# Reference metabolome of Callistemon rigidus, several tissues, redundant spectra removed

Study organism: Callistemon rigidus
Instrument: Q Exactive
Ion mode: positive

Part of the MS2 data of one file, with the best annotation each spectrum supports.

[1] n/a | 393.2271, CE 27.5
57.0708 425 (C4H9+),
81.0705 515 (C6H9+),
93.0704 369 (C7H9+),
107.0859 503 (C8H11+),
123.1170 999 (C9H15+),
155.0105 400,
219.1013 449 (C13H15O3+),
237.1119 544 (C13H17O4+),
273.1487 404 (C17H21O3+),
357.2058 396 (C22H29O4+ (2 H2O lost))
Assignment: The ion is C22H33O6+.

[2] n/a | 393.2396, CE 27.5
57.0707 311 (C4H9+),
67.0550 150 (C5H7+),
71.0862 229 (C5H11+),
81.0705 207 (C6H9+),
83.0861 120 (C6H11+),
85.1017 147 (C6H13+),
95.0860 281 (C7H11+),
98.9846 642 (H4O4P+),
109.1014 142 (C8H13+),
155.0102 999 (C3H8O5P+)
Assignment: The ion is C19H38O6P+. Likely class: Glycerophospholipids.
Candidates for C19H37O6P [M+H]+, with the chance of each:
  30% CPA(16:0/0:0), CCCCCCCCCCCCCCCC(=O)OCC1COP(=O)(O)O1
  70% other

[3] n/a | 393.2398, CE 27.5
57.0707 357 (C4H9+),
67.0550 158 (C5H7+),
69.0706 127 (C5H9+),
71.0863 263 (C5H11+),
81.0705 269 (C6H9+),
85.1018 161 (C6H13+),
95.0860 356 (C7H11+),
98.9846 728 (H4O4P+),
109.1015 181 (C8H13+),
155.0103 999 (C3H8O5P+)
Assignment: The ion is C19H38O6P+. Likely class: Glycerophospholipids.
Candidates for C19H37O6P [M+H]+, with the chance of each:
  30% CPA(16:0/0:0), CCCCCCCCCCCCCCCC(=O)OCC1COP(=O)(O)O1
  70% other

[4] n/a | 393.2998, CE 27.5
57.0344 415 (C3H5O+),
67.0551 519 (C5H7+),
81.0706 429 (C6H9+),
85.0654 365 (C5H9O+),
95.0497 539 (C6H7O+),
95.0860 436 (C7H11+),
109.0652 588 (C7H9O+),
113.0601 999 (C6H9O2+),
135.0805 495 (C9H11O+),
291.1953 599 (C18H27O3+)
Assignment: The ion is C24H41O4+.

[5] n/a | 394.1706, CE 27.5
85.0290 95 (C4H5O2+),
119.0494 82 (C8H7O+),
123.0443 563 (C7H7O2+),
137.0598 101 (C8H9O2+),
147.0441 182 (C9H7O2+),
153.0547 64 (C8H9O3+),
164.0471 64,
179.0703 139 (C10H11O3+),
197.0808 999 (C10H13O4+),
198.0845 47
Assignment: C16H28NO10+; most likely C16H24O10 as [M+NH4]+. No structure assigned.
Candidates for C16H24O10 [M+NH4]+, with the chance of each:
  6% Guaiacylglycerol 2-glucoside, COc1cc(C(O)C(CO)OC2OC(CO)C(O)C(O)C2O)ccc1O
  6% COc1cc(C(O)C(O)CO)ccc1OC1OC(CO)C(O)C(O)C1O
  88% other

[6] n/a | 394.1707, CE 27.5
85.0289 144 (C4H5O2+),
91.0546 64 (C7H7+),
119.0494 230 (C8H7O+),
147.0442 103 (C9H7O2+),
151.0755 128 (C9H11O2+),
153.0546 999 (C8H9O3+),
179.0703 936 (C10H11O3+),
180.0737 48,
197.0808 366 (C10H13O4+),
215.0914 151 (C10H15O5+)
Assignment: C16H28NO10+; most likely C16H24O10 as [M+NH4]+. No structure assigned.

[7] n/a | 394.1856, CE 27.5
122.0363 40,
137.0596 999 (C8H9O2+),
181.0857 44 (C10H13O3+)
Assignment: C20H28NO7+; most likely C20H24O7 as [M+NH4]+. No structure assigned.

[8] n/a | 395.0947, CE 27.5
105.0340 39 (C7H5O+),
123.0445 11,
163.0004 12 (C6H4NaO4+),
179.0710 18 (C10H11O3+),
199.0218 15 (C6H8NaO6+),
219.0629 223 (C10H12NaO4+),
220.0677 12,
261.0736 20 (C12H14NaO5+),
316.0807 12,
395.0945 999 (precursor)
Assignment: C16H20O10, [M+Na]+: 6-(3-benzoyloxy-2-hydroxypropoxy)-3,4,5-trihydroxyoxane-2-carboxylic acid or an isomer (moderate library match). O=C(OCC(O)COC1OC(C(=O)O)C(O)C(O)C1O)c1ccccc1

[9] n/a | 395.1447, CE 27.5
213.1022 71 (C13H13N2O+),
215.1179 115 (C13H15N2O+),
243.1127 98 (C14H15N2O2+),
271.1076 289 (C15H15N2O3+),
297.1235 69 (C17H17N2O3+ (CH6O5 lost)),
313.1180 83 (C17H17N2O4+ (CH6O4 lost)),
341.1133 81 (C18H17N2O5+ (3 H2O lost)),
359.1236 110 (C18H19N2O6+ (2 H2O lost)),
377.1338 218 (C18H21N2O7+ (H2O lost)),
395.1445 999 (precursor)
Assignment: C18H23N2O8+; most likely C18H22N2O8 as [M+H]+. No structure assigned.

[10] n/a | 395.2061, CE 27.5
81.0705 233 (C6H9+),
95.0860 199 (C7H11+),
107.0860 202 (C8H11+),
151.1118 557 (C10H15O+),
191.0703 234 (C11H11O3+),
209.0808 576 (C11H13O4+),
221.0806 273 (C12H13O4+),
271.1333 198,
341.1744 540 (C21H25O4+ (3 H2O lost)),
359.1852 999 (C21H27O5+ (2 H2O lost))
Assignment: C21H31O7+; most likely C21H30O7 as [M+H]+. No structure assigned.

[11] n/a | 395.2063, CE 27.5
71.0499 686 (C4H7O+),
81.0706 580 (C6H9+),
167.0702 515 (C9H11O3+),
191.0704 537 (C11H11O3+),
227.0899 777,
255.1017 587,
273.1123 738,
289.1430 999 (C17H21O4+),
341.1744 748 (C21H25O4+ (3 H2O lost)),
359.1851 708 (C21H27O5+ (2 H2O lost))
Assignment: C21H31O7+; most likely C21H30O7 as [M+H]+. No structure assigned.

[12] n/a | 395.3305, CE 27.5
81.0705 508 (C6H9+),
93.0703 395 (C7H9+),
95.0859 562 (C7H11+),
105.0702 423 (C8H9+),
107.0858 467 (C8H11+),
109.1016 331 (C8H13+),
119.0857 384 (C9H11+),
145.1012 335 (C11H13+),
377.3213 322 (C28H41+ (H2O lost)),
395.3317 999 (precursor)
Assignment: The ion is C28H43O+.

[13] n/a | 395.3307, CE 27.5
55.0551 151 (C4H7+),
57.0708 138 (C4H9+),
69.0707 999 (C5H9+),
81.0705 255 (C6H9+),
83.0862 202 (C6H11+),
95.0860 148 (C7H11+),
109.1016 126 (C8H13+),
157.1017 112 (C12H13+),
377.3175 117,
395.3275 297 (precursor)
Assignment: The ion is C28H43O+. Likely class: Steroids and steroid derivatives.
Candidates, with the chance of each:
  11% Cerevisterol, CC(C)C(C)C=CC(C)C1CCC2C3=CC(O)C4(O)CC(O)CCC4(C)C3CCC21C as [M+H-2H2O]+
  10% CC(C)=C(C)C=CC(C)C1CCC2C3=CC=C4CC(O)CCC4(C)C3CCC21C as [M+H]+
  8% CC(C)=C(C)C=CC(C)C1CCC2C3=CC=C4CCCC(O)C4(C)C3CCC21C as [M+H]+
  71% other

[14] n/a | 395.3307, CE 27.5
81.0705 770 (C6H9+),
93.0704 607 (C7H9+),
95.0860 999 (C7H11+),
105.0703 688 (C8H9+),
107.0859 709 (C8H11+),
119.0857 631 (C9H11+),
121.1014 579 (C9H13+),
133.1012 474 (C10H13+),
135.1168 560 (C10H15+),
159.1168 496 (C12H15+)
Assignment: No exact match. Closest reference: Allobetulin, CC1(C)CCC23CCC4(C)C(CCC5C6(C)CCC(O)C(C)(C)C6CCC54C)C2C1OC3 ([M+H-H2O]+ 425.3778), shifted by -30.0470 (-C2H6). 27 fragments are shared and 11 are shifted. Ion formula C28H43O+. The link is tentative.

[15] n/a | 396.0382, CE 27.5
228.0651 54 (C13H10NO3+),
244.0603 63 (C13H10NO4+),
273.0629 72,
300.0499 112 (C15H10NO6+ (CH4O3S lost)),
301.0576 235 (C15H11NO6+•),
315.0733 65,
316.0812 999 (C16H14NO6+ (SO3 lost)),
317.0850 81,
396.0381 184 (precursor)
Assignment: Formula only (level 4): ion C16H14NO9S+; adduct uncertain.

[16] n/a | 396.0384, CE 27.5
228.0653 58 (C13H10NO3+),
244.0602 56 (C13H10NO4+),
273.0629 70,
300.0500 108 (C15H10NO6+ (CH4O3S lost)),
301.0577 228 (C15H11NO6+•),
315.0733 51,
316.0813 999 (C16H14NO6+ (SO3 lost)),
317.0864 71,
396.0379 194 (precursor)
Assignment: Level 4: C16H14NO9S+.

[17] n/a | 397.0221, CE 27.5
228.0413 52,
245.0443 62 (C13H9O5+),
273.0389 58 (C14H9O6+),
274.0469 68,
301.0340 278 (C15H9O7+ (CH4O3S lost)),
302.0417 696 (C15H10O7+•),
303.0451 43,
317.0653 999 (C16H13O7+ (SO3 lost)),
318.0683 73,
397.0221 202 (precursor)
Assignment: C16H13O10S+; most likely C16H12O10S as [M+H]+. No structure assigned. Likely class: Flavonoids.

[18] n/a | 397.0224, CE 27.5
228.0417 44,
274.0471 51,
301.0343 149 (C15H9O7+ (CH4O3S lost)),
302.0418 358 (C15H10O7+•),
316.0574 58,
317.0654 999 (C16H13O7+ (SO3 lost)),
318.0689 74,
397.0222 166 (precursor)
Assignment: C16H13O10S+; most likely C16H12O10S as [M+H]+. No structure assigned. Likely class: Flavonoids.

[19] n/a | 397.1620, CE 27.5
201.0520 61 (C10H10NaO3+),
216.0757 734 (C11H13NaO3+•),
217.0823 89,
397.1620 999 (precursor)
Assignment: [M+Na]+ of 4-[2-(2,6-dimethoxy-4-prop-2-enylphenoxy)-1-hydroxypropyl]-2-methoxyphenol (C21H26O6); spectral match. C=CCc1cc(OC)c(OC(C)C(O)c2ccc(O)c(OC)c2)c(OC)c1

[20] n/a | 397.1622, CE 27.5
67.0550 49 (C5H7+),
81.0705 77 (C6H9+),
93.0705 44 (C7H9+),
95.0859 54 (C7H11+),
119.0858 38 (C9H11+),
121.1017 38 (C9H13+),
189.0527 40 (C9H10NaO3+),
202.0601 364 (C10H11NaO3+•),
203.0679 84 (C10H12NaO3+),
397.1619 999 (precursor)
Assignment: C21H26NaO6+; most likely C21H26O6 as [M+Na]+. No structure assigned.
Candidates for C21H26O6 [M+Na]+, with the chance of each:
  11% C=CCc1cc(OC)c(OC(C)C(O)c2ccc(O)c(OC)c2)c(OC)c1
  8% COc1cc(C(OC)C(C)Oc2ccc(C=CCO)cc2OC)ccc1O (in silico)
  3% COc1ccc(C(O)C(C)Oc2ccc(C=CCO)cc2OC)cc1OC (in silico)
  78% other

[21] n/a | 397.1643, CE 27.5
137.0597 990 (C8H9O2+),
213.0908 239 (C14H13O2+),
243.1015 191 (C15H15O3+),
247.0961 341 (C14H15O4+),
273.1125 717 (C16H17O4+),
277.1079 430 (C15H17O5+),
354.1455 198 (C21H22O5+•),
361.1275 182,
379.1410 258,
397.1630 999 (precursor)
Assignment: The ion is C23H25O6+.

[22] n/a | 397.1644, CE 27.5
137.0597 999 (C8H9O2+),
161.0595 154 (C10H9O2+),
198.0674 192 (C13H10O2+•),
199.0752 130 (C13H11O2+),
213.0910 265 (C14H13O2+),
225.0906 147 (C15H13O2+),
243.1016 227 (C15H15O3+),
273.1124 736 (C16H17O4+),
354.1457 181 (C21H22O5+•),
397.1646 853 (precursor)
Assignment: The ion is C23H25O6+.

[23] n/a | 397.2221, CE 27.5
81.0706 576 (C6H9+),
93.0704 512 (C7H9+),
95.0497 422 (C6H7O+),
105.0703 513 (C8H9+),
107.0860 999 (C8H11+),
109.1016 787 (C8H13+),
111.0808 413 (C7H11O+),
119.0858 619 (C9H11+),
125.0963 425 (C8H13O+),
147.1169 908 (C11H15+)
Assignment: The ion is C21H33O7+.

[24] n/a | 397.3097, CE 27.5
81.0705 307 (C6H9+),
93.0704 352 (C7H9+),
95.0860 370 (C7H11+),
105.0702 445 (C8H9+),
107.0858 390 (C8H11+),
119.0857 526 (C9H11+),
149.1324 959 (C11H17+),
161.1325 999 (C12H17+),
189.1636 338 (C14H21+),
397.3100 428 (precursor)
Assignment: The ion is C27H41O2+.

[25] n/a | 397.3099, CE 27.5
81.0705 293 (C6H9+),
95.0861 327 (C7H11+),
105.0703 406 (C8H9+),
107.0859 281 (C8H11+),
119.0857 445 (C9H11+),
121.1014 283 (C9H13+),
133.1012 363 (C10H13+),
147.1168 666 (C11H15+),
161.1325 999 (C12H17+),
191.1794 361 (C14H23+)
Assignment: Level 3: related to the [M+H-H2O]+ ion of Ursolic acid, CC1CCC2(C(=O)O)CCC3(C)C(=CCC4C5(C)CCC(O)C(C)(C)C5CCC43C)C2C1C, with -C3H6 (-42.0470 Da). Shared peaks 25, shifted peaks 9. Ion formula C27H41O2+. Treat the relationship as a lead only.

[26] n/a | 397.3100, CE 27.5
95.0860 239 (C7H11+),
105.0703 303 (C8H9+),
107.0859 224 (C8H11+),
119.0858 351 (C9H11+),
121.1014 210 (C9H13+),
133.1012 306 (C10H13+),
147.1168 520 (C11H15+),
161.1325 999 (C12H17+),
191.1794 363 (C14H23+),
397.3104 177 (precursor)
Assignment: The ion is C27H41O2+.

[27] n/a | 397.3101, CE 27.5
81.0705 784 (C6H9+),
95.0860 999 (C7H11+),
105.0703 563 (C8H9+),
107.0859 509 (C8H11+),
119.0857 626 (C9H11+),
121.1015 507 (C9H13+),
133.1013 606 (C10H13+),
161.1325 888 (C12H17+),
191.1794 851 (C14H23+),
397.3106 852 (precursor)
Assignment: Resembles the [M+H-H2O]+ spectrum of Ursolic acid (CC1CCC2(C(=O)O)CCC3(C)C(=CCC4C5(C)CCC(O)C(C)(C)C5CCC43C)C2C1C, m/z 439.3571); the precursor differs by -C3H6. (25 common, 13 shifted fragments) That gives C27H41O2+. The scaffold is a hypothesis.

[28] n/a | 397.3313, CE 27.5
55.0551 999 (C4H7+),
67.0551 525 (C5H7+),
69.0707 300 (C5H9+),
79.0549 229 (C6H7+),
81.0706 745 (C6H9+),
83.0862 713 (C6H11+),
93.0705 274 (C7H9+),
95.0860 663 (C7H11+),
109.1016 394 (C8H13+),
279.2321 800 (C18H31O2+)
Assignment: The ion is C24H45O4+.

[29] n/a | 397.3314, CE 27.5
57.0708 872 (C4H9+),
67.0551 680 (C5H7+),
69.0708 529 (C5H9+),
81.0705 978 (C6H9+),
93.0705 772 (C7H9+),
95.0861 999 (C7H11+),
107.0859 775 (C8H11+),
109.1017 471 (C8H13+),
119.0857 443 (C9H11+),
135.1169 523 (C10H15+)
Assignment: The ion is C24H45O4+.

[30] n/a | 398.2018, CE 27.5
69.0342 80 (C4H5O+),
85.0291 89 (C4H5O2+),
115.0392 85 (C5H7O3+),
123.0442 999 (C7H7O2+),
133.0497 87 (C5H9O4+),
167.0339 135 (C8H7O4+),
245.0807 271,
273.0756 276,
353.0320 186,
381.0280 79
Assignment: C16H32NO10+; most likely C16H28O10 as [M+NH4]+. No structure assigned.

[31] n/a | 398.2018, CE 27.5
69.0343 133 (C4H5O+),
73.0291 248 (C3H5O2+),
85.0290 232 (C4H5O2+),
97.0289 150 (C5H5O2+),
123.0442 999 (C7H7O2+),
145.0494 137 (C6H9O4+),
167.0339 150 (C8H7O4+),
245.0807 273,
273.0755 270,
353.0323 215
Assignment: C16H32NO10+; most likely C16H28O10 as [M+NH4]+. No structure assigned.

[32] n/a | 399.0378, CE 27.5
123.0442 999 (C7H7O2+),
167.0339 144 (C8H7O4+),
179.0338 64 (C9H7O4+),
203.0007 66 (C7H7O5S+),
245.0809 243 (C14H13O4+),
258.0521 56,
273.0754 261 (C15H13O5+),
301.0710 54 (C16H13O6+ (H2O4S lost)),
353.0322 194 (C15H13O8S+ (CH2O2 lost)),
381.0270 59 (C16H13O9S+ (H2O lost))
Assignment: C16H15O10S+; most likely C16H14O10S as [M+H]+. No structure assigned.

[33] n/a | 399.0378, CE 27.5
123.0442 999 (C7H7O2+),
167.0340 155 (C8H7O4+),
179.0338 65 (C9H7O4+),
203.0008 63 (C7H7O5S+),
245.0807 266 (C14H13O4+),
258.0520 72,
273.0755 282 (C15H13O5+),
301.0707 75 (C16H13O6+ (H2O4S lost)),
353.0323 208 (C15H13O8S+ (CH2O2 lost)),
381.0279 65 (C16H13O9S+ (H2O lost))
Assignment: C16H15O10S+; most likely C16H14O10S as [M+H]+. No structure assigned.

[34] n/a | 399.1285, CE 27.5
111.0444 728 (C6H7O2+),
205.0497 290 (C11H9O4+),
235.0600 232 (C12H11O5+),
249.0758 396 (C13H13O5+),
279.0863 519 (C14H15O6+),
303.0858 185 (C16H15O6+ (C2H8O4 lost)),
333.0968 193 (C17H17O7+ (CH6O3 lost)),
363.1076 318 (C18H19O8+ (2 H2O lost)),
381.1178 462 (C18H21O9+ (H2O lost)),
399.1277 999 (precursor)
Assignment: C18H23O10+; most likely C18H22O10 as [M+H]+. No structure assigned.
Candidates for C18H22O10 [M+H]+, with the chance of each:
  19% CC(O)Cc1cc(=O)c2c(O)cc(O)c(C3OC(CO)C(O)C(O)C3O)c2o1 (in silico)
  11% CC(O)Cc1cc(=O)c2c(O)c(C3OC(CO)C(O)C(O)C3O)c(O)cc2o1
  70% other

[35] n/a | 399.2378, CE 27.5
81.0705 727 (C6H9+),
85.0291 402,
93.0704 574 (C7H9+),
105.0703 999 (C8H9+),
107.0859 417 (C8H11+),
109.1013 353 (C8H13+),
119.0858 564 (C9H11+),
133.1012 435 (C10H13+),
147.1168 943 (C11H15+),
219.1743 609
Assignment: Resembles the [M+H]+ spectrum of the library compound (COC1OC(O)C2(CCC3(O2)C(C)CC2OC(=O)C4(C)CCCC3(C)C24)C1O, m/z 397.2221); the precursor differs by +H2. 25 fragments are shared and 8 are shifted. Ion C21H35O7+, neutral C21H34O7. The formula is firmer than the structure.

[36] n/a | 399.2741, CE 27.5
67.0550 679 (C5H7+),
69.0342 553,
79.0550 612 (C6H7+),
81.0705 853 (C6H9+),
93.0704 815 (C7H9+),
95.0859 642 (C7H11+),
107.0859 621 (C8H11+),
135.1169 534 (C10H15+),
179.1431 847,
363.2528 999 (C22H35O4+ (2 H2O lost))
Assignment: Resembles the [M+H-H2O]+ spectrum of FA 18:2;O3 (m/z 311.2217); the precursor differs by +C4H8O2. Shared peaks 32, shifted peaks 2. That gives C22H39O6+. The link is tentative.

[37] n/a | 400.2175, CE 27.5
57.0342 104 (C3H5O+),
71.0499 674 (C4H7O+),
85.0290 999 (C4H5O2+),
115.0545 180 (C9H7+),
129.0547 424 (C6H9O3+),
147.0653 219 (C6H11O4+),
153.0184 297 (C7H5O4+),
171.0439 100 (C11H7O2+),
203.0703 205 (C12H11O3+),
231.0650 514
Assignment: C16H34NO10+; most likely C16H30O10 as [M+NH4]+. No structure assigned.
Candidates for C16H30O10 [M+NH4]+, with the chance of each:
  8% CCCCOC1OC(COC2OC(C)C(O)C(O)C2O)C(O)C(O)C1O (in silico)
  6% CC1OC(OCC2OC(OC(C)(C)C)C(O)C(O)C2O)C(O)C(O)C1O
  4% CCCCOC1OC(CO)C(O)C(O)C1OC1OC(C)C(O)C(O)C1O (in silico)
  3% CCC(C)OC1OC(COC2OC(C)C(O)C(O)C2O)C(O)C(O)C1O (in silico)
  79% other

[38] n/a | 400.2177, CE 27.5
57.0344 165 (C3H5O+),
69.0343 307 (C4H5O+),
73.0292 737 (C3H5O2+),
85.0291 999 (C4H5O2+),
97.0290 501 (C5H5O2+),
115.0394 255 (C5H7O3+),
127.0392 319 (C6H7O3+),
133.0497 386 (C5H9O4+),
145.0497 538 (C6H9O4+),
163.0603 282 (C6H11O5+)
Assignment: C16H34NO10+; most likely C16H30O10 as [M+NH4]+. No structure assigned. Likely class: Fatty Acyls.
Candidates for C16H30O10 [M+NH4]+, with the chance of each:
  10% CC(C)CCOC1OC(COC2OCC(O)C(O)C2O)C(O)C(O)C1O
  8% CCCCCOC1OC(COC2OCC(O)C(O)C2O)C(O)C(O)C1O (in silico)
  82% other
